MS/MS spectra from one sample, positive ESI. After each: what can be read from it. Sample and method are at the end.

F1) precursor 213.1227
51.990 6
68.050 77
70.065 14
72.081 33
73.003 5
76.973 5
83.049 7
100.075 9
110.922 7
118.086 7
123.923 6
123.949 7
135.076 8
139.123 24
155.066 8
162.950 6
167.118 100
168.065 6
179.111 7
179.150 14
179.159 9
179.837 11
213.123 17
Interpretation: Likely formula C10H16N2O3 ([M+H]+, ion C10H17N2O3+). Class: Carboxylic acids and derivatives. Retention time: 631 s.
Ranked candidates for C10H16N2O3 [M+H]+: CC(C)C(NC(=O)C1CCC=N1)C(=O)O (in silico) (0.14) | none of these (0.86)
Peak formulas, by exact mass: 68.050 C4H6N+ | 70.065 C4H8N+ | 72.081 C4H10N+ | 83.049 C5H7O+ | 100.075 C5H10NO+ | 118.086 C5H12NO2+ loss of C5H5NO | 135.076 C4H11N2O3+ loss of C6H6 | 139.123 C8H15N2+ loss of C2H2O3 | 167.118 C9H15N2O+ loss of CH2O2 | 168.065 C8H10NO3+ loss of C2H7N | 213.123 precursor

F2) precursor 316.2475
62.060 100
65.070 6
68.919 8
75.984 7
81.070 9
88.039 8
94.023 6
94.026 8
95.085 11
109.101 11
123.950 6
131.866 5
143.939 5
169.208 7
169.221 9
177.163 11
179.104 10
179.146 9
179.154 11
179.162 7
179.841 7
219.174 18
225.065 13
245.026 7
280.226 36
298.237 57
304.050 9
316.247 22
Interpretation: Composition C17H34NO4+; not identified further. Retention time: 632 s.
Peak formulas, by exact mass: 62.060 C2H8NO+ | 81.070 C6H9+ | 88.039 C3H6NO2+ | 95.085 C7H11+ | 109.101 C8H13+ | 219.174 C15H23O+ loss of C2H11NO3 | 280.226 C17H30NO2+ loss of 2 H2O | 298.237 C17H32NO3+ loss of H2O | 316.247 precursor

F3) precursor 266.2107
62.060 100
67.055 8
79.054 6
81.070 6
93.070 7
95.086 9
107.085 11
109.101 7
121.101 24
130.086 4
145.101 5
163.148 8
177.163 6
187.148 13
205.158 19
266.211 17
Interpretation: NAE 14:3, C16H27NO2, [M+H]+; N-acylethanolamine by its class-specific fragments. Retention time: 634 s.
Peak formulas, by exact mass: 62.060 C2H8NO+ | 67.055 C5H7+ | 79.054 C6H7+ | 81.070 C6H9+ | 93.070 C7H9+ | 95.086 C7H11+ | 107.085 C8H11+ | 109.101 C8H13+ | 121.101 C9H13+ | 130.086 C6H12NO2+ | 145.101 C11H13+ | 163.148 C12H19+ | 177.163 C13H21+ loss of C3H7NO2 | 187.148 C14H19+ loss of C2H9NO2 | 205.158 C14H21O+ loss of C2H7NO | 266.211 precursor

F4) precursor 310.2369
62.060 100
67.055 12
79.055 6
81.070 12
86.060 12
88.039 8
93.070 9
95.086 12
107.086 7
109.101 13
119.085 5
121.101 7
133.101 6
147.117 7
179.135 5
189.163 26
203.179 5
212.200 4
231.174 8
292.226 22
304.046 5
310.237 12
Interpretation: Composition C18H32NO3+; not identified further. Retention time: 637 s.
Peak formulas, by exact mass: 62.060 C2H8NO+ | 67.055 C5H7+ | 79.055 C6H7+ | 81.070 C6H9+ | 86.060 C4H8NO+ | 88.039 C3H6NO2+ | 93.070 C7H9+ | 95.086 C7H11+ | 107.086 C8H11+ | 109.101 C8H13+ | 119.085 C9H11+ | 121.101 C9H13+ | 133.101 C10H13+ | 147.117 C11H15+ | 189.163 C14H21+ | 203.179 C15H23+ | 212.200 C13H26NO+ loss of C5H6O2 | 231.174 C16H23O+ loss of C2H9NO2 | 292.226 C18H30NO2+ loss of H2O | 310.237 precursor

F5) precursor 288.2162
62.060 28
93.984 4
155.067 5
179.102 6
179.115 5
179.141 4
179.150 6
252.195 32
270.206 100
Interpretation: Composition C15H30NO4+; not identified further. Retention time: 639 s.
Peak formulas, by exact mass: 62.060 C2H8NO+ | 252.195 C15H26NO2+ loss of 2 H2O | 270.206 C15H28NO3+ loss of H2O

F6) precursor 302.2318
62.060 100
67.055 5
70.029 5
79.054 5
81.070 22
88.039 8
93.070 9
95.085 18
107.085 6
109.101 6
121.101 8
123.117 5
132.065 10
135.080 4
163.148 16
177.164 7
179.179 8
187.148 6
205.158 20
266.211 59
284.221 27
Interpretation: Likely formula C16H31NO4 ([M+H]+, ion C16H32NO4+). Retention time: 640 s.
Peak formulas, by exact mass: 62.060 C2H8NO+ | 67.055 C5H7+ | 70.029 C3H4NO+ | 79.054 C6H7+ | 81.070 C6H9+ | 88.039 C3H6NO2+ | 93.070 C7H9+ | 95.085 C7H11+ | 107.085 C8H11+ | 109.101 C8H13+ | 121.101 C9H13+ | 123.117 C9H15+ | 132.065 C5H10NO3+ | 135.080 C9H11O+ | 163.148 C12H19+ | 177.164 C13H21+ | 179.179 C13H23+ | 187.148 C14H19+ | 205.158 C14H21O+ loss of C2H11NO3 | 266.211 C16H28NO2+ loss of 2 H2O | 284.221 C16H30NO3+ loss of H2O

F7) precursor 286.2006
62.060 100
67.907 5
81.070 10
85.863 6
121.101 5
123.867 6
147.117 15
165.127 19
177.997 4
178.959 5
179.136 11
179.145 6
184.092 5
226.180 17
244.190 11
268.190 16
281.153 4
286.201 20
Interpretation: Composition C15H28NO4+; not identified further. Retention time: 641 s.
Peak formulas, by exact mass: 62.060 C2H8NO+ | 81.070 C6H9+ | 121.101 C9H13+ | 147.117 C11H15+ | 165.127 C11H17O+ | 226.180 C13H24NO2+ loss of C2H4O2 | 244.190 C13H26NO3+ loss of C2H2O | 268.190 C15H26NO3+ loss of H2O | 286.201 precursor

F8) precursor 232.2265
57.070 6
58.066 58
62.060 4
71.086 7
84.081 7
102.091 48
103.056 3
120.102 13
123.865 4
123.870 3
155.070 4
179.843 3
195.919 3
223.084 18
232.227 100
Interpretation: Composition C13H30NO2+; not identified further. Retention time: 641 s.
Ranked candidates for C13H29NO2 [M+H]+: 2-[3-(2-ethylhexoxy)propylamino]ethanol, CCCCC(CC)COCCCNCCO (0.12) | none of these (0.88)
Peak formulas, by exact mass: 57.070 C4H9+ | 58.066 C3H8N+ | 62.060 C2H8NO+ | 71.086 C5H11+ | 84.081 C5H10N+ | 102.091 C5H12NO+ | 120.102 C5H14NO2+ | 232.227 precursor

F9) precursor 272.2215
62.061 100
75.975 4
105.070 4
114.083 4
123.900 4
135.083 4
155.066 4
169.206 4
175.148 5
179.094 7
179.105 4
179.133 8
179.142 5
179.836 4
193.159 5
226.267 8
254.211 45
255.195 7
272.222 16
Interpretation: Composition C15H30NO3+; not identified further. Retention time: 643 s.
Peak formulas, by exact mass: 62.061 C2H8NO+ | 105.070 C8H9+ | 175.148 C13H19+ loss of C2H11NO3 | 179.142 C12H19O+ loss of C3H11NO2 | 193.159 C13H21O+ loss of C2H9NO2 | 254.211 C15H28NO2+ loss of H2O | 255.195 C15H27O3+ loss of NH3 | 272.222 precursor

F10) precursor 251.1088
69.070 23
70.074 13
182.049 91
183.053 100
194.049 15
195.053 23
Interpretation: Unassigned. Retention time: 645 s.

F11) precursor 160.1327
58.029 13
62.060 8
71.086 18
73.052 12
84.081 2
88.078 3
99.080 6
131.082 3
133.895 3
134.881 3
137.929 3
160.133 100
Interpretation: Composition C8H18NO2+; not identified further. Retention time: 649 s.
Peak formulas, by exact mass: 58.029 C2H4NO+ | 62.060 C2H8NO+ loss of C6H10O | 71.086 C5H11+ loss of C3H7NO2 | 84.081 C5H10N+ loss of C3H8O2 | 99.080 C6H11O+ loss of C2H7NO | 160.133 precursor

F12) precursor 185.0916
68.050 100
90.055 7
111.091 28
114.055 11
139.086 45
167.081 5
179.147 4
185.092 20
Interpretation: Likely formula C8H12N2O3 ([M+H]+, ion C8H13N2O3+). Class: Carboxylic acids and derivatives. Retention time: 650 s.
Peak formulas, by exact mass: 68.050 C4H6N+ | 90.055 C3H8NO2+ loss of C5H5NO | 111.091 C6H11N2+ loss of C2H2O3 | 114.055 C5H8NO2+ loss of C3H5NO | 139.086 C7H11N2O+ loss of CH2O2 | 167.081 C8H11N2O2+ loss of H2O | 185.092 precursor

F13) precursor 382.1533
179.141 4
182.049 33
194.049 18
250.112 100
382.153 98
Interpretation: Likely formula C16H23N5O4S ([M+H]+, ion C16H24N5O4S+). Class: Purine nucleosides. Retention time: 654 s.
Ranked candidates for C16H23N5O4S [M+H]+: CSc1nc(NCC=C(C)C)c2ncn(C3OC(CO)C(O)C3O)c2n1 (0.56) | none of these (0.44)
Peak formulas, by exact mass: 182.049 C6H8N5S+ | 194.049 C7H8N5S+ | 250.112 C11H16N5S+ | 382.153 precursor

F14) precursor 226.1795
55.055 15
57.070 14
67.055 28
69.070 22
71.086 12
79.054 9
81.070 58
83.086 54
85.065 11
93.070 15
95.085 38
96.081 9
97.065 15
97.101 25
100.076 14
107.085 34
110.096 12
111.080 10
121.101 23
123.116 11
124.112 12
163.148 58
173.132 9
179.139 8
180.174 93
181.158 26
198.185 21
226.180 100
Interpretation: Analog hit: FA 13:1;O2 | [M+H-H2O]+ | delta -0.9840 | +HN -O. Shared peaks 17, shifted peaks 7. Ion formula C13H24NO2+. The scaffold is a hypothesis. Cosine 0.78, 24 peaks. Retention time: 657 s.
Peak formulas, by exact mass: 55.055 C4H7+ | 57.070 C4H9+ | 67.055 C5H7+ | 69.070 C5H9+ | 71.086 C5H11+ | 79.054 C6H7+ | 81.070 C6H9+ | 83.086 C6H11+ | 85.065 C5H9O+ | 93.070 C7H9+ | 95.085 C7H11+ | 96.081 C6H10N+ | 97.065 C6H9O+ | 97.101 C7H13+ | 100.076 C5H10NO+ | 107.085 C8H11+ | 110.096 C7H12N+ | 111.080 C7H11O+ | 121.101 C9H13+ | 123.116 C9H15+ | 124.112 C8H14N+ | 163.148 C12H19+ loss of CH5NO2 | 180.174 C12H22N+ loss of CH2O2 | 181.158 C12H21O+ loss of CH3NO | 226.180 precursor

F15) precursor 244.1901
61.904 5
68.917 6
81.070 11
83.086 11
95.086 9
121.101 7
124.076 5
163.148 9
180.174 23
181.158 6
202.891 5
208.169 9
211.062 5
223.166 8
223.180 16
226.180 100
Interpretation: Likely formula C13H25NO3 ([M+H]+, ion C13H26NO3+). Class: Fatty Acyls. Retention time: 657 s.
Ranked candidates for C13H25NO3 [M+H]+: 13-amino-13-oxotridecanoic acid, NC(=O)CCCCCCCCCCCC(=O)O (in silico) (0.21) | none of these (0.79)
Peak formulas, by exact mass: 81.070 C6H9+ | 83.086 C6H11+ | 95.086 C7H11+ | 121.101 C9H13+ | 124.076 C7H10NO+ | 163.148 C12H19+ loss of CH7NO3 | 180.174 C12H22N+ loss of CH2O2 + H2O | 181.158 C12H21O+ loss of CH5NO2 | 208.169 C13H22NO+ loss of 2 H2O | 226.180 C13H24NO2+ loss of H2O

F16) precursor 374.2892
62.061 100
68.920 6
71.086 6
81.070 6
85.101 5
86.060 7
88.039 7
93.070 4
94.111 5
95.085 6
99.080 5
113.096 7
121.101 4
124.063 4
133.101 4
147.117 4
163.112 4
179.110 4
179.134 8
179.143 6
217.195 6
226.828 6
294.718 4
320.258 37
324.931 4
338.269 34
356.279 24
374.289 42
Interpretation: Likely formula C20H39NO5 ([M+H]+, ion C20H40NO5+). Retention time: 658 s.
Peak formulas, by exact mass: 62.061 C2H8NO+ | 71.086 C5H11+ | 81.070 C6H9+ | 85.101 C6H13+ | 86.060 C4H8NO+ | 88.039 C3H6NO2+ | 93.070 C7H9+ | 95.085 C7H11+ | 99.080 C6H11O+ | 113.096 C7H13O+ | 121.101 C9H13+ | 133.101 C10H13+ | 147.117 C11H15+ | 163.112 C11H15O+ | 179.143 C12H19O+ | 320.258 C20H34NO2+ loss of 3 H2O | 338.269 C20H36NO3+ loss of 2 H2O | 356.279 C20H38NO4+ loss of H2O | 374.289 precursor

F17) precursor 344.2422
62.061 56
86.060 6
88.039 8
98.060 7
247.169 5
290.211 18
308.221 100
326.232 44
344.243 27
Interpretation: Likely formula C18H33NO5 ([M+H]+, ion C18H34NO5+). Retention time: 659 s.
Peak formulas, by exact mass: 62.061 C2H8NO+ | 86.060 C4H8NO+ | 88.039 C3H6NO2+ | 98.060 C5H8NO+ | 247.169 C16H23O2+ loss of C2H11NO3 | 290.211 C18H28NO2+ loss of 3 H2O | 308.221 C18H30NO3+ loss of 2 H2O | 326.232 C18H32NO4+ loss of H2O | 344.243 precursor

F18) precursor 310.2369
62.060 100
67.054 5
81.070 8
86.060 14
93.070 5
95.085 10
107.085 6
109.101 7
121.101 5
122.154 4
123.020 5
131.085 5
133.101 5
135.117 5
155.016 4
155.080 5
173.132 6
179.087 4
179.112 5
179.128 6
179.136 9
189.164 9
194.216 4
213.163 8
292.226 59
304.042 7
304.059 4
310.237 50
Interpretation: Composition C18H32NO3+; not identified further. Retention time: 666 s.
Peak formulas, by exact mass: 62.060 C2H8NO+ | 67.054 C5H7+ | 81.070 C6H9+ | 86.060 C4H8NO+ | 93.070 C7H9+ | 95.085 C7H11+ | 107.085 C8H11+ | 109.101 C8H13+ | 121.101 C9H13+ | 131.085 C10H11+ | 133.101 C10H13+ | 135.117 C10H15+ | 189.164 C14H21+ | 213.163 C16H21+ loss of C2H11NO3 | 292.226 C18H30NO2+ loss of H2O | 310.237 precursor

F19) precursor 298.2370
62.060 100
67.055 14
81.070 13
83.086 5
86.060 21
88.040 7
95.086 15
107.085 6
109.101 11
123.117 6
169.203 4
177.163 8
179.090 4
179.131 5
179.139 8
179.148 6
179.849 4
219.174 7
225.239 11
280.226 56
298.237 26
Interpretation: Composition C17H32NO3+; not identified further. Retention time: 670 s.
Peak formulas, by exact mass: 62.060 C2H8NO+ | 67.055 C5H7+ | 81.070 C6H9+ | 83.086 C6H11+ | 86.060 C4H8NO+ | 88.040 C3H6NO2+ | 95.086 C7H11+ | 107.085 C8H11+ | 109.101 C8H13+ | 123.117 C9H15+ | 177.163 C13H21+ | 219.174 C15H23O+ loss of C2H9NO2 | 280.226 C17H30NO2+ loss of H2O | 298.237 precursor

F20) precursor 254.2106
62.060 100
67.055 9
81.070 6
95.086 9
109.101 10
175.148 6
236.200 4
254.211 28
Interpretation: Lipid: NAE 13:2 (C15H27NO2, [M+H]+). The chain is known only by its carbons and double bonds. Retention time: 671 s.
Peak formulas, by exact mass: 62.060 C2H8NO+ | 67.055 C5H7+ | 81.070 C6H9+ | 95.086 C7H11+ | 109.101 C8H13+ | 175.148 C13H19+ loss of C2H9NO2 | 236.200 C15H26NO+ loss of H2O | 254.211 precursor

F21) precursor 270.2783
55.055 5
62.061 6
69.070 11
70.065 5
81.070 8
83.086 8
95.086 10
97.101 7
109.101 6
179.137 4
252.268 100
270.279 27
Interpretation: Likely formula C17H35NO ([M+H]+, ion C17H36NO+). Retention time: 672 s.
Peak formulas, by exact mass: 55.055 C4H7+ | 62.061 C2H8NO+ | 69.070 C5H9+ | 70.065 C4H8N+ | 81.070 C6H9+ | 83.086 C6H11+ | 95.086 C7H11+ | 97.101 C7H13+ | 109.101 C8H13+ | 252.268 C17H34N+ loss of H2O | 270.279 precursor

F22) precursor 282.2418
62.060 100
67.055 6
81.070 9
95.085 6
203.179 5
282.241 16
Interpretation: NAE 15:2, C17H31NO2, [M+H]+; N-acylethanolamine by its class-specific fragments. The chain is known only by its carbons and double bonds. Retention time: 672 s.
Peak formulas, by exact mass: 62.060 C2H8NO+ | 67.055 C5H7+ | 81.070 C6H9+ | 95.085 C7H11+ | 203.179 C15H23+ loss of C2H9NO2 | 282.241 precursor

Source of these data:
Study design: Untargeted comparative metabolomics of C. elegans wild type and hacl-1 alpha-oxidation mutants, including citronellic acid supplementation and cyclopropane-lipid-deficient bacterial diet. These runs are pooled samples used for MS/MS acquisition.
Method: positive ionization, MS/MS, C18 HPLC-HRMS
Run type: pooled QC
Dataset: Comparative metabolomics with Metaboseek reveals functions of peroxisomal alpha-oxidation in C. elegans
Keywords: metabolomics, C. elegans, alpha-oxidation, beta-oxidation, peroxisome, comparative
Accession: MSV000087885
